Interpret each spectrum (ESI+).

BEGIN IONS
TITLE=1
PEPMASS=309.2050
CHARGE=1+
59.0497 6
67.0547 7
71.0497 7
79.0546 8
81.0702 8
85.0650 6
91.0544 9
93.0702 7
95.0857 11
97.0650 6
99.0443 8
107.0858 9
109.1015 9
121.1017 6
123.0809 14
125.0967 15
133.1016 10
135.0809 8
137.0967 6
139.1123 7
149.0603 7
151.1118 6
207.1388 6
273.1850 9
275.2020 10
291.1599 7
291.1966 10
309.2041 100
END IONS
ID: Unknown. Eluted at 4.1 min.

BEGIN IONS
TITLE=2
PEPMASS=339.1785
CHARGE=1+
67.0547 5 C5H7+
80.9481 4
90.9767 17
95.0855 5 C7H11+
97.1016 5 C7H13+
99.0443 10 C5H7O2+
107.0857 5 C8H11+
110.0683 4
119.0857 8 C9H11+
121.0651 32 C8H9O+
123.0804 7 C8H11O+
125.0967 5 C8H13O+
137.0001 7
137.0967 7 C9H13O+
147.0807 26 C10H11O+
149.0601 32 C9H9O2+
149.0962 7 C10H13O+
150.0916 6
161.8638 4
169.0863 5 C9H13O3+
183.1377 5 C11H19O2+
207.1384 5 C13H19O2+
224.0923 4
295.1338 27
305.1778 5
322.2392 6
324.0967 5
339.1782 100 precursor
END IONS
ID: Likely formula C16H28O6 ([M+Na]+, ion C16H28NaO6+). Another ion of the same compound would help confirm this. Eluted at 4.2 min.

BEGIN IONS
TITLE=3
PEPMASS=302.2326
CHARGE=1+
55.0548 15 C4H7+
67.0547 16 C5H7+
69.0702 12 C5H9+
79.0545 12 C6H7+
81.0701 24 C6H9+
83.0858 10 C6H11+
90.9767 19
93.0701 13 C7H9+
95.0856 17 C7H11+
97.1014 51 C7H13+
101.0599 13 C5H9O2+
107.0857 15 C8H11+
121.1013 22 C9H13+
125.0964 100 C8H13O+
139.1121 10 C9H15O+
143.1070 28 C8H15O2+
180.1023 15
197.1332 21
203.1281 15 C10H19O4+
203.1800 19 C15H23+
207.1380 10 C13H19O2+
213.1642 16 C16H21+
214.1672 11
223.1485 34
224.1516 15
225.1485 14 C13H21O3+
249.1849 21 C16H25O2+
267.1957 20 C16H27O3+
END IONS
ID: Likely formula C16H28O4 ([M+NH4]+, ion C16H32NO4+). Eluted at 4.2 min.

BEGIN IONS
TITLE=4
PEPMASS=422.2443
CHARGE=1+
71.0495 1
81.0702 1
91.8918 1
93.0702 1
108.0810 5 C7H10N+
126.0916 4
130.0656 100 C9H8N+
131.0689 10
135.0810 1
150.0915 4 C9H12NO+
168.1022 41 C9H14NO2+
169.1058 5
180.1023 24 C10H14NO2+
181.1057 2
275.1755 5 C16H23N2O2+
293.1863 24 C16H25N2O3+
294.1893 4
387.2540 1
END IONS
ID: Likely formula C25H31N3O3 ([M+H]+, ion C25H32N3O3+). Eluted at 4.3 min.

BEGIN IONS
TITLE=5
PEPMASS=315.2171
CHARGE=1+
81.0703 21 C6H9+
83.0858 9 C6H11+
85.0650 8 C5H9O+
90.9769 8
93.0701 8 C7H9+
95.0859 16 C7H11+
97.0650 13 C6H9O+
105.0338 9 C7H5O+
107.0858 9 C8H11+
109.1016 14 C8H13+
111.0445 10 C6H7O2+
111.0808 11 C7H11O+
119.0857 6 C9H11+
123.0812 7 C8H11O+
125.0965 11 C8H13O+
126.1281 10
133.0651 100 C9H9O+
134.0685 32
137.0964 6 C9H13O+
139.0758 9 C8H11O2+
141.0914 10 C8H13O2+
149.0600 82 C9H9O2+
150.0638 7
153.0916 15 C9H13O2+
251.2013 15 C16H27O2+
261.1857 12 C17H25O2+
263.2019 7
279.1966 31 C17H27O3+
END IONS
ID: Composition C17H31O5+; not identified further. Eluted at 4.3 min.

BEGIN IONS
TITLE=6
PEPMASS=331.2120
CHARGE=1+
55.0548 13 C4H7+
67.0546 9 C5H7+
69.0339 6 C4H5O+
81.0701 17 C6H9+
83.0857 16 C6H11+
93.0701 8 C7H9+
95.0856 11 C7H11+
97.1013 55 C7H13+
99.0806 10 C6H11O+
107.0857 17 C8H11+
109.1014 12 C8H13+
121.0287 7 C7H5O2+
121.1016 8 C9H13+
123.0807 7 C8H11O+
125.0964 77 C8H13O+
135.0809 11 C9H11O+
137.0965 7 C9H13O+
139.1122 7 C9H15O+
143.1071 16 C8H15O2+
149.0600 100 C9H9O2+
153.0911 17 C9H13O2+
165.0549 18 C9H9O3+
171.1018 35 C9H15O3+
189.1126 95 C9H17O4+
233.1900 6 C16H25O+
251.2008 12 C16H27O2+
277.2168 9
279.1960 31
END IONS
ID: Likely formula C17H30O6 ([M+H]+, ion C17H31O6+). Eluted at 4.4 min.

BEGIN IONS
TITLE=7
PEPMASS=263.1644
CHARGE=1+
55.9442 4
80.9482 12
90.9766 6
109.0651 8 C7H9O+
109.1016 5 C8H13+
127.0757 13 C7H11O2+
128.9538 15
136.0964 5
137.0965 7 C9H13O+
149.0964 100 C10H13O+
150.1000 15
150.1853 5
169.0865 6 C9H13O3+
176.1574 5
203.1430 6 C14H19O+
207.8336 5
245.1539 18 C16H21O2+
249.9072 5
263.1628 7 precursor
END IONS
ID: Likely formula C16H22O3 ([M+H]+, ion C16H23O3+). Eluted at 4.4 min.
Structure candidates for C16H22O3 [M+H]+, most likely first: Cc1cc(C)c2c(c1C)OC(C)(CCC(=O)O)CC2 (in silico): 0.16; CC(=CCc1c(O)cc(C)c(C)c1C)CCC(=O)O: 0.06; something else: 0.78

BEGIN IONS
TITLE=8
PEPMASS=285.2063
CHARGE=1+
67.0546 7 C5H7+
69.0702 7 C5H9+
71.0495 13 C4H7O+
71.0859 5 C5H11+
80.9482 10
81.0701 16 C6H9+
82.9451 5
83.0493 6 C5H7O+
83.0858 5 C6H11+
93.0701 9 C7H9+
95.0856 14 C7H11+
97.0650 6 C6H9O+
99.0807 6 C6H11O+
107.0858 16 C8H11+
109.0650 9 C7H9O+
121.1016 7 C9H13+
123.0807 19 C8H11O+
125.0600 5 C7H9O2+
133.1018 6 C10H13+
135.1172 11 C10H15+
137.0964 5 C9H13O+
145.1015 5 C11H13+
159.1173 5
249.1853 65 C16H25O2+
250.1887 15
267.1956 100 C16H27O3+
268.1996 16
268.2637 5
END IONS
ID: Likely formula C16H28O4 ([M+H]+, ion C16H29O4+). Eluted at 4.5 min.

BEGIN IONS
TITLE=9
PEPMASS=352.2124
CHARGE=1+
81.0702 1
90.9767 2
91.8909 1
95.0857 2
109.1013 3
123.0807 2
126.8718 1
127.1121 2
135.0808 1
139.1119 2
147.0811 1
149.0967 1
151.0757 1
151.1120 1
163.0753 1
173.0597 1
179.0705 19 C10H11O3+
180.0741 3
191.0706 2
219.1019 10 C13H15O3+
227.1644 2
228.1382 5
230.8118 1
299.1645 3
300.1690 1
317.1750 100 C19H25O4+
318.1784 23
335.1852 3
END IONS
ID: Likely formula C19H26O5 ([M+NH4]+, ion C19H30NO5+). Eluted at 4.6 min.

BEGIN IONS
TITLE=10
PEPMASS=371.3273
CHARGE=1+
57.0704 2
90.9767 5
95.0856 3
105.0701 2
107.0857 1
109.1014 2
119.0858 2
123.1169 2
133.1014 2
145.1014 7 C11H13+
146.1048 2
147.1172 18 C11H15+
148.1206 2
159.1168 1
161.1329 2
165.1276 2
197.1327 2
199.1486 3
211.1489 1
213.1642 2
268.2637 100 C17H34NO+
269.2670 21
307.2422 3
309.2578 2
325.2527 16
326.2564 5
335.2367 2
353.2477 3
END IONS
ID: Composition C21H43N2O3+; not identified further. Eluted at 4.8 min.

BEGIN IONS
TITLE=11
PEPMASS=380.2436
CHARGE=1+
55.0549 6 C4H7+
56.0287 5
57.0704 7 C4H9+
59.0496 7 C3H7O+
80.9585 6
81.0700 7 C6H9+
89.0596 7
90.9768 9
91.8916 7
95.0856 7 C7H11+
97.0683 6
99.0441 6 C5H7O2+
115.0705 6
165.0913 8 C10H13O2+
221.1172 31 C13H17O3+
235.1328 32 C14H19O3+
244.1280 6
247.1332 16 C15H19O3+
317.2113 100 C20H29O3+
318.2148 22
END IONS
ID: Likely formula C21H30O5 ([M+NH4]+, ion C21H34NO5+). Eluted at 4.8 min.

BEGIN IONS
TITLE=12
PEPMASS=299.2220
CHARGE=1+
67.0547 17 C5H7+
69.0702 13 C5H9+
71.0859 17 C5H11+
81.0702 14 C6H9+
83.0857 17 C6H11+
87.0443 7 C4H7O2+
89.0599 18
93.0700 12 C7H9+
95.0494 8 C6H7O+
95.0856 18 C7H11+
97.1012 8 C7H13+
99.0807 18 C6H11O+
109.1014 18 C8H13+
119.0859 15 C9H11+
121.1015 10 C9H13+
133.0862 11
135.1169 10 C10H15+
137.0965 10 C9H13O+
151.1121 24 C10H15O+
161.1323 8 C12H17+
164.9207 8
186.9128 9
263.2006 53 C17H27O2+
264.2039 12
281.2112 100 C17H29O3+
282.2151 17
282.2794 16
283.1755 13
END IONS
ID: Likely formula C17H30O4 ([M+H]+, ion C17H31O4+). Eluted at 4.9 min.

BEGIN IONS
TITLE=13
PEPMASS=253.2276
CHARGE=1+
55.0548 2
57.0704 4 C4H9+
60.0449 3 C2H6NO+
69.0702 13 C5H9+
73.0400 7 C2H5N2O+
81.0701 4 C6H9+
83.0856 6 C6H11+
87.0441 4
91.8905 3
93.0699 2
95.0856 6 C7H11+
97.1013 5 C7H13+
109.1013 5 C8H13+
111.1171 2 C8H15+
113.0710 7 C5H9N2O+
123.1170 3 C9H15+
126.1280 3 C8H16N+
127.0869 3 C6H11N2O+
141.1025 6 C7H13N2O+
154.1593 24 C10H20N+
155.1179 10 C8H15N2O+
155.1627 2
193.1954 4 C14H25+
197.1653 5 C11H21N2O+
210.2220 60 C14H28N+
211.2253 11
212.2376 6
253.2275 100 precursor
END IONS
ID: Best ion formula, uncertain: C15H29N2O+. Eluted at 5.2 min.

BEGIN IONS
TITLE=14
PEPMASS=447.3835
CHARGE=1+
50.0221 3
54.9137 3
81.0702 5 C6H9+
83.0858 4 C6H11+
90.9767 11
93.0699 6 C7H9+
97.0651 5 C6H9O+
107.9668 6
116.9134 4
135.1174 4
149.0963 100 C10H13O+
150.0999 11
151.0396 4 C8H7O3+
174.9388 5
175.1119 12 C12H15O+
179.0938 5
187.8174 4
189.1277 79 C13H17O+
190.1314 13
203.1437 13 C14H19O+
213.8130 4
215.9305 4
222.8094 4
262.0245 4
END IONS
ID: Likely formula C29H50O3 ([M+H]+, ion C29H51O3+). Eluted at 5.3 min.
Structure candidates for C29H50O3 [M+H]+, most likely first: 13-hydroxy-alpha-tocopherol, Cc1c(C)c2c(c(C)c1O)CCC(C)(CCCC(C)CCCC(C)CCCC(C)CO)O2: 0.07; Cc1c(C)c2c(c(C)c1O)CCC(C)(CCCC(C)CCCC(C)CCCC(C)(C)O)O2: 0.05; Tocopherylquinone, CC1=C(C)C(=O)C(CCC(C)(O)CCCC(C)CCCC(C)CCCC(C)C)=C(C)C1=O: 0.03; something else: 0.85

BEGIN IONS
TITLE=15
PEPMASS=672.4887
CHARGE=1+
52.0198 6
57.0704 42 C4H9+
59.0496 8 C3H7O+
71.0858 43 C5H11+
85.1012 16 C6H13+
87.0441 25 C4H7O2+
87.1136 6
89.0599 52 C4H9O2+
91.8899 7
91.8923 12
99.0872 6
103.0391 100 C4H7O3+
103.0754 6 C5H11O2+
104.0050 7
105.0002 7
117.0912 10 C6H13O2+
131.0702 6 C6H11O3+
133.0863 27 C6H13O3+
215.0767 8 C6H15O8+
243.1598 7 C13H23O4+
256.0681 8
272.0569 7
343.2230 18
351.7101 7
379.4535 8
412.7533 7
503.8957 7
539.6296 7
END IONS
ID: Likely formula C33H66O12 ([M+NH4]+, ion C33H70NO12+). Eluted at 6.1 min.
Structure candidates for C33H66O12 [M+NH4]+, most likely first: CCCCCCCCCCCCCOCCOCCOCCOCCOCCOCCOCCOCCOCCOCC(=O)O: 0.52; something else: 0.48

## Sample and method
Organism or sample type: Homo sapiens
Acquired on: Q Exactive
Study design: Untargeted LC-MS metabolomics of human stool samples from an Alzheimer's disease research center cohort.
Run details: material: stool
Project: U19 Stanford ADRC Samples
Tags: metabolomics, stool samples
MassIVE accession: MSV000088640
